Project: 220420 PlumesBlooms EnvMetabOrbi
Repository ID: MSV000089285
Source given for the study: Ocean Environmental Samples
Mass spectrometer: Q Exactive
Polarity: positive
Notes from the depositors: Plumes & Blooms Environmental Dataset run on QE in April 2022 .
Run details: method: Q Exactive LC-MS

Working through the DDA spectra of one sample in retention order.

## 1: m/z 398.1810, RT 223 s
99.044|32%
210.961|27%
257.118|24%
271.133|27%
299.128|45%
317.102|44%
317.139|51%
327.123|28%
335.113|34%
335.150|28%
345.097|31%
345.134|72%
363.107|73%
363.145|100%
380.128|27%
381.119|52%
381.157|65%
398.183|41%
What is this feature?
Likely formula C19H24O8 ([M+NH4]+, ion C19H28NO8+). (p = 0.97).
Fragment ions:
  99.044 C5H7O2+
  257.118 C16H17O3+ (C3H11NO5 lost)
  271.133 C17H19O3+ (C2H9NO5 lost)
  299.128 C18H19O4+ (CH9NO4 lost)
  317.102 C17H17O6+ (C2H11NO2 lost)
  317.139 C18H21O5+ (CH7NO3 lost)
  327.123 C19H19O5+ (H9NO3 lost)
  335.113 C17H19O7+ (C2H9NO lost)
  335.150 C18H23O6+ (CH5NO2 lost)
  345.134 C19H21O6+ (2 H2O + NH3 lost)
  363.145 C19H23O7+ (H2O + NH3 lost)
  398.183 C19H28NO8+ precursor

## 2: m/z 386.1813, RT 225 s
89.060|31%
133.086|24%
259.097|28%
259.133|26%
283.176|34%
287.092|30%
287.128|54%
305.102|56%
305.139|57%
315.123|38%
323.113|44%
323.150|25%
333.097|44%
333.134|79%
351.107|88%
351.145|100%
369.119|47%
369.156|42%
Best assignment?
Likely formula C18H24O8 ([M+NH4]+, ion C18H28NO8+). (p = 0.97).
Fragment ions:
  89.060 C4H9O2+
  133.086 C6H13O3+
  259.097 C15H15O4+ (C3H13NO4 lost)
  259.133 C16H19O3+ (C2H9NO5 lost)
  287.092 C16H15O5+ (C2H13NO3 lost)
  287.128 C17H19O4+ (CH9NO4 lost)
  305.102 C16H17O6+ (C2H11NO2 lost)
  305.139 C17H21O5+ (CH7NO3 lost)
  315.123 C18H19O5+ (H9NO3 lost)
  323.113 C16H19O7+ (C2H9NO lost)
  323.150 C17H23O6+ (CH5NO2 lost)
  333.134 C18H21O6+ (2 H2O + NH3 lost)
  351.145 C18H23O7+ (H2O + NH3 lost)

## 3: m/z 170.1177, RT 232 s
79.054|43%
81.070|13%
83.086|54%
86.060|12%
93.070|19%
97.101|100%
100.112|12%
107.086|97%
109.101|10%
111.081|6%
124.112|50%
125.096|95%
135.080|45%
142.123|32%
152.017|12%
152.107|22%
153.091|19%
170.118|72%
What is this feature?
The ion is C9H16NO2+. (p = 1.00).
Fragment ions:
  79.054 C6H7+ (C3H9NO2 lost)
  81.070 C6H9+ (C3H7NO2 lost)
  83.086 C6H11+ (C3H5NO2 lost)
  86.060 C4H8NO+ (C5H8O lost)
  93.070 C7H9+ (C2H7NO2 lost)
  97.101 C7H13+ (C2H3NO2 lost)
  100.112 C6H14N+ (C3H2O2 lost)
  107.086 C8H11+ (CH5NO2 lost)
  109.101 C8H13+ (CH3NO2 lost)
  111.081 C7H11O+ (C2H5NO lost)
  124.112 C8H14N+ (CH2O2 lost)
  125.096 C8H13O+ (CH3NO lost)
  135.080 C9H11O+ (H2O + NH3 lost)
  142.123 C8H16NO+ (CO lost)
  152.107 C9H14NO+ (H2O lost)
  153.091 C9H13O2+ (NH3 lost)
  170.118 C9H16NO2+ precursor

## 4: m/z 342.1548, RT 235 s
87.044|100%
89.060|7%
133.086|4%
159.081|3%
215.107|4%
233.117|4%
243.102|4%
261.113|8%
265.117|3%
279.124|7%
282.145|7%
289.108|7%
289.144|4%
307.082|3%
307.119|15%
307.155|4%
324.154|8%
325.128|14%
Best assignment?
Likely formula C16H20O7 ([M+NH4]+, ion C16H24NO7+). (p = 0.98).
Fragment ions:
  87.044 C4H7O2+
  89.060 C4H9O2+
  133.086 C6H13O3+
  243.102 C15H15O3+ (CH9NO4 lost)
  261.113 C15H17O4+ (CH7NO3 lost)
  289.108 C16H17O5+ (2 H2O + NH3 lost)
  325.128 C16H21O7+ (NH3 lost)

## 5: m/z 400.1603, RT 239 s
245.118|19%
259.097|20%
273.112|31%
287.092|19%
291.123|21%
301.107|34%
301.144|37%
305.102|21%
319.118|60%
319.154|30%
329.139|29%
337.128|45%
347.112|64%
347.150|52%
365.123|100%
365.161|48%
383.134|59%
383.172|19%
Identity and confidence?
Likely formula C18H22O9 ([M+NH4]+, ion C18H26NO9+). (p = 0.99).
Fragment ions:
  245.118 C15H17O3+ (C3H9NO6 lost)
  259.097 C15H15O4+ (C3H11NO5 lost)
  273.112 C16H17O4+ (C2H9NO5 lost)
  287.092 C16H15O5+ (C2H11NO4 lost)
  291.123 C16H19O5+ (C2H7NO4 lost)
  301.107 C17H17O5+ (CH9NO4 lost)
  305.102 C16H17O6+ (C2H9NO3 lost)
  319.118 C17H19O6+ (CH7NO3 lost)
  337.128 C17H21O7+ (CH5NO2 lost)
  347.112 C18H19O7+ (2 H2O + NH3 lost)
  365.123 C18H21O8+ (H2O + NH3 lost)
  383.134 C18H23O9+ (NH3 lost)
